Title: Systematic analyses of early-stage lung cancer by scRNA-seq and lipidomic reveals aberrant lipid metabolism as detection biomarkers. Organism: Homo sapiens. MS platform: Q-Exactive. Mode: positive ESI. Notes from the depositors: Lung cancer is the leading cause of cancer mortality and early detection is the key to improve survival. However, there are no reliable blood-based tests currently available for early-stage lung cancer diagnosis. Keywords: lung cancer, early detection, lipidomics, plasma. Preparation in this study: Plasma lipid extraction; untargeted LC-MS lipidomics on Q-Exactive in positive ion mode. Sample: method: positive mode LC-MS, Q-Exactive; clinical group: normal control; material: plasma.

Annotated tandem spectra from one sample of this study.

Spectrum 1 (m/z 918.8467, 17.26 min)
- 619.5674	999 = C40H75O4+
- 95.0862	711 = C7H11+
- 81.0707	507 = C6H9+
- 603.5370	453 = C39H71O4+
- 83.0863	440 = C6H11+
- 67.0552	364 = C5H7+
- 69.0708	321 = C5H9+
- 109.1017	307 = C8H13+
- 97.1019	271 = C7H13+
- 620.5701	268
- 71.0863	260 = C5H11+
- 91.9330	253
- 88.1129	251
- 605.5507	220 = C39H73O4+
Annotation: Ion formula C58H112NO6+; adduct and structure open. Class: Glycerolipids.

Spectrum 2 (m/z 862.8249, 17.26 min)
- 563.5421	999 = C37H71O3+
- 589.5577	880 = C39H73O3+
- 69.0708	831 = C5H9+
- 83.0863	676 = C6H11+
- 97.1021	504 = C7H13+
- 71.0864	420 = C5H11+
- 95.0862	298 = C7H11+
- 577.5211	279 = C37H69O4+
- 85.1019	268 = C6H13+
- 564.5453	241
- 590.5583	239
- 111.1173	229 = C8H15+
- 81.0706	196 = C6H9+
- 67.0551	165 = C5H7+
Annotation: Ion formula C55H108NO5+; adduct and structure open. Class: Glycerolipids.

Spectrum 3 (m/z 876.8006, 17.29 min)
- 577.5200	999 = C37H69O4+
- 603.5358	510 = C39H71O4+
- 95.0862	429 = C7H11+
- 81.0708	389 = C6H9+
- 67.0552	352 = C5H7+
- 578.5255	336
- 83.0863	325 = C6H11+
- 69.0708	256 = C5H9+
- 109.1020	248 = C8H13+
- 71.0863	233 = C5H11+
- 184.0738	213
- 97.1020	150 = C7H13+
- 604.5340	141 = C38H70NO4+
- 121.1018	135 = C9H13+
Annotation: Lipid: TG 52:2 (C55H102O6, [M+NH4]+).

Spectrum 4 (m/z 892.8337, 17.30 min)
- 593.5511	999 = C38H73O4+
- 591.5366	918 = C38H71O4+
- 95.0863	753 = C7H11+
- 605.5522	746 = C39H73O4+
- 85.1019	503 = C6H13+
- 71.0865	502 = C5H11+
- 81.0708	489 = C6H9+
- 69.0708	408 = C5H9+
- 97.1020	397 = C7H13+
- 83.0864	384 = C6H11+
- 67.0550	370 = C5H7+
- 91.9324	344
- 619.5692	340 = C40H75O4+
- 109.1018	320 = C8H13+
Annotation: [M+NH4]+ of TG 53:1, C56H106O6 (rule-based lipid annotation).

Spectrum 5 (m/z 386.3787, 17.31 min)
- 369.3524	999 = C27H45+ (NH3 lost)
- 147.1172	310 = C11H15+
- 59.0613	289
- 161.1327	289 = C12H17+
- 95.0862	248 = C7H11+
- 109.1018	234 = C8H13+
- 135.1171	223 = C10H15+
- 370.3554	208
- 81.0707	188 = C6H9+
- 175.1485	133 = C13H19+
- 83.0863	128 = C6H11+
- 149.1330	114 = C11H17+
- 71.0864	103 = C5H11+
- 123.1174	102 = C9H15+
Annotation: Ion formula C27H48N+; adduct and structure open. Class: Steroids and steroid derivatives.

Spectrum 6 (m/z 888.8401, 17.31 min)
- 589.5572	999 = C39H73O3+
- 71.0864	473 = C5H11+
- 591.5699	452 = C39H75O3+
- 91.9302	381
- 97.1018	366 = C7H13+
- 83.0863	331 = C6H11+
- 69.0707	318 = C5H9+
- 85.1020	255 = C6H13+
- 81.0708	224 = C6H9+
- 95.0863	200 = C7H11+
- 590.5574	197 = C38H72NO3+
- 67.0551	191 = C5H7+
- 109.1016	76 = C8H13+
- 587.5401	67 = C39H71O3+
Annotation: Best ion formula, uncertain: C57H110NO5+.

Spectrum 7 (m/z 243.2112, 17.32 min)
- 243.2111	999 = C18H27+ (precursor)
- 147.1171	281 = C11H15+ (C7H12 lost)
- 161.1327	225 = C12H17+ (C6H10 lost)
- 135.1171	180 = C10H15+
- 95.0862	176 = C7H11+
- 133.1015	155 = C10H13+
- 81.0707	151 = C6H9+
- 109.1017	134 = C8H13+
- 187.1487	129 = C14H19+ (C4H8 lost)
- 149.1327	115 = C11H17+ (C7H10 lost)
- 107.0861	109 = C8H11+
- 121.1017	105 = C9H13+
- 107.9675	82
- 105.0704	73 = C8H9+
Annotation: Ion formula C18H27+; adduct and structure open.

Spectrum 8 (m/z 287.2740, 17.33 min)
- 287.2739	999 = C21H35+ (precursor)
- 95.0863	388 = C7H11+
- 135.1173	366 = C10H15+
- 175.1484	364 = C13H19+
- 113.0602	320
- 81.0707	316 = C6H9+
- 109.1018	273 = C8H13+
- 147.1174	268 = C11H15+
- 133.1015	268 = C10H13+
- 107.0862	229 = C8H11+
- 161.1331	190 = C12H17+
- 59.0613	184
- 121.1017	184 = C9H13+
- 119.0863	147 = C9H11+
Annotation: Ion formula C21H35+; adduct and structure open.

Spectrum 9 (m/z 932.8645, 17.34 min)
- 633.5831	999 = C41H77O4+
- 95.0863	542 = C7H11+
- 605.5518	415 = C39H73O4+
- 81.0707	410 = C6H9+
- 83.0864	366 = C6H11+
- 603.5364	351 = C39H71O4+
- 69.0708	342 = C5H9+
- 67.0552	304 = C5H7+
- 109.1017	279 = C8H13+
- 634.5864	276
- 631.5657	272 = C41H75O4+
- 97.1018	243 = C7H13+
- 71.0864	222 = C5H11+
- 577.5185	190 = C37H69O4+
Annotation: Ion formula C59H114NO6+; adduct and structure open. Class: Glycerolipids.

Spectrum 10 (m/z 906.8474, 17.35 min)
- 605.5517	999 = C39H73O4+
- 607.5676	523 = C39H75O4+
- 95.0863	439 = C7H11+
- 71.0864	324 = C5H11+
- 606.5554	314
- 81.0707	312 = C6H9+
- 83.0863	234 = C6H11+
- 109.1018	234 = C8H13+
- 69.0708	228 = C5H9+
- 85.1020	224 = C6H13+
- 67.0551	209 = C5H7+
- 633.5841	186 = C41H77O4+
- 88.1129	185
- 97.1019	182 = C7H13+
Annotation: Ion formula C57H112NO6+; adduct and structure open. Class: Glycerolipids.

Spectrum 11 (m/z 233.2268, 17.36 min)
- 233.2268	999 = C17H29+ (precursor)
- 107.0862	752 = C8H11+
- 121.1018	560 = C9H13+
- 95.0863	519 = C7H11+
- 149.1327	477 = C11H17+ (C6H12 lost)
- 93.0706	475 = C7H9+
- 81.0708	390 = C6H9+
- 135.1174	343 = C10H15+ (C7H14 lost)
- 109.1019	279 = C8H13+
- 69.0707	240 = C5H9+
- 177.1645	209 = C13H21+ (C4H8 lost)
- 79.0550	206 = C6H7+
- 82.9459	189
- 83.0865	184 = C6H11+
Annotation: Ion formula C17H29+; adduct and structure open.
Structure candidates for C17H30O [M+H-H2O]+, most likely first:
- heptadeca-7,9,12-trien-6-ol, CCCCC=CCC=CC=CC(O)CCCCC, p=11%
- C=CCCCCCC(O)C=CC=CCCCCC (in silico), p=4%
- not listed, p=85%

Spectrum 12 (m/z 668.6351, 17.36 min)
- 369.3525	999 = C27H45+
- 147.1172	275 = C11H15+
- 161.1328	216 = C12H17+
- 370.3561	191
- 95.0863	164 = C7H11+
- 109.1019	163 = C8H13+
- 135.1172	151 = C10H15+
- 81.0707	123 = C6H9+
- 175.1486	108 = C13H19+
- 149.1331	86 = C11H17+
- 121.1017	82 = C9H13+
- 83.0864	76 = C6H11+
- 107.0862	66 = C8H11+
- 133.1017	65 = C10H13+
Annotation: [M+NH4]+ of CE 18:1, C45H78O2 (rule-based lipid annotation).

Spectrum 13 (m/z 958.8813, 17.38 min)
- 659.5989	999 = C43H79O4+
- 95.0863	776 = C7H11+
- 81.0707	680 = C6H9+
- 661.6132	504 = C43H81O4+
- 67.0551	467 = C5H7+
- 601.5192	428 = C39H69O4+
- 69.0708	425 = C5H9+
- 603.5355	352 = C39H71O4+
- 83.0865	345 = C6H11+
- 109.1019	319 = C8H13+
- 660.6023	300
- 121.1017	246 = C9H13+
- 93.0706	209 = C7H9+
- 91.9323	201
Annotation: Lipid: TG 58:3 (C61H112O6, [M+NH4]+).

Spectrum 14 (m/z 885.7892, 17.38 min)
- 885.7905	999 = C55H106NaO6+ (precursor)
- 71.0865	157 = C5H11+
- 579.5369	103
- 85.1020	89 = C6H13+
- 95.0863	88 = C7H11+
- 81.0708	87 = C6H9+
- 601.5159	83 = C37H70NaO4+
- 109.1021	76 = C8H13+
- 607.5656	56
- 83.0866	51 = C6H11+
- 91.9308	30
- 629.5506	24 = C39H74NaO4+
- 97.1020	23 = C7H13+
- 67.0552	22 = C5H7+
Annotation: Likely formula C55H106O6 ([M+Na]+, ion C55H106NaO6+). Class: Glycerolipids.

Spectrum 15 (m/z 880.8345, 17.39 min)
- 579.5361	999 = C37H71O4+
- 607.5673	491 = C39H75O4+
- 71.0864	337 = C5H11+
- 95.0863	294 = C7H11+
- 580.5389	259
- 85.1020	208 = C6H13+
- 81.0708	207 = C6H9+
- 109.1018	170 = C8H13+
- 83.0864	142 = C6H11+
- 608.5710	125
- 97.1019	122 = C7H13+
- 69.0708	111 = C5H9+
- 67.0552	98 = C5H7+
- 123.1173	70 = C9H15+
Annotation: [M+NH4]+ of TG 52:0, C55H106O6 (rule-based lipid annotation).

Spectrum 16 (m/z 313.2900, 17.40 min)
- 313.2888	999 = C23H37+ (precursor)
- 81.0707	578 = C6H9+
- 109.1017	545 = C8H13+
- 95.0865	478 = C7H11+
- 91.9293	454
- 147.1169	274 = C11H15+
- 135.1175	262 = C10H15+
- 189.1649	260 = C14H21+
- 107.0861	259 = C8H11+
- 67.0550	256 = C5H7+
- 163.1483	254 = C12H19+
- 121.1016	240 = C9H13+
- 217.1952	236 = C16H25+ (C7H12 lost)
- 80.9489	211
Annotation: Ion formula C23H37+; adduct and structure open.

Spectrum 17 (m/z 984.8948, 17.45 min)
- 687.6306	999 = C45H83O4+
- 599.5057	783 = C39H67O4+
- 81.0707	646 = C6H9+
- 95.0863	579 = C7H11+
- 83.0862	319 = C6H11+
- 109.1021	310 = C8H13+
- 688.6331	305
- 93.0706	278 = C7H9+
- 685.6119	243 = C45H81O4+
- 69.0707	225 = C5H9+
- 97.1018	165 = C7H13+
- 79.0550	111 = C6H7+
- 600.5076	107
- 121.1011	99 = C9H13+
Annotation: Ion formula C63H118NO6+; adduct and structure open. Class: Glycerolipids.

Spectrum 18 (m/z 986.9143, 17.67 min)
- 601.5186	999 = C39H69O4+
- 687.6303	895 = C45H83O4+
- 95.0863	789 = C7H11+
- 81.0707	774 = C6H9+
- 689.6480	753 = C45H85O4+
- 109.1021	365 = C8H13+
- 690.6434	320 = C44H84NO4+
- 69.0707	319 = C5H9+
- 83.0863	314 = C6H11+
- 93.0706	286 = C7H9+
- 688.6326	284
- 602.5193	223
- 71.0864	217 = C5H11+
- 97.1018	209 = C7H13+
Annotation: Ion formula C63H120NO6+; adduct and structure open. Class: Glycerolipids.

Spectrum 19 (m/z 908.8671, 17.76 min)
- 607.5674	999 = C39H75O4+
- 608.5703	255
- 71.0864	219 = C5H11+
- 95.0863	185 = C7H11+
- 85.1020	130 = C6H13+
- 81.0706	128 = C6H9+
- 109.1018	112 = C8H13+
- 97.1019	99 = C7H13+
- 83.0863	79 = C6H11+
- 67.0551	70 = C5H7+
- 123.1174	63 = C9H15+
- 111.1176	52 = C8H15+
- 69.0707	51 = C5H9+
Annotation: Level 3: TG 54:0 | C57H110O6 | [M+NH4]+.

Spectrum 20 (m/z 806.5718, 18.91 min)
- 184.0739	999
- 91.9293	488
- 59.0612	120
- 588.8779	84
- 86.0973	83 = C5H12N+
- 241.8416	72
- 151.1069	69
- 114.9790	68
- 167.9529	68
- 155.9850	68 = C5H3NO3P+
- 173.9028	65
Annotation: phosphatidylcholine; PC 38:6; C46H80NO8P; [M+H]+.
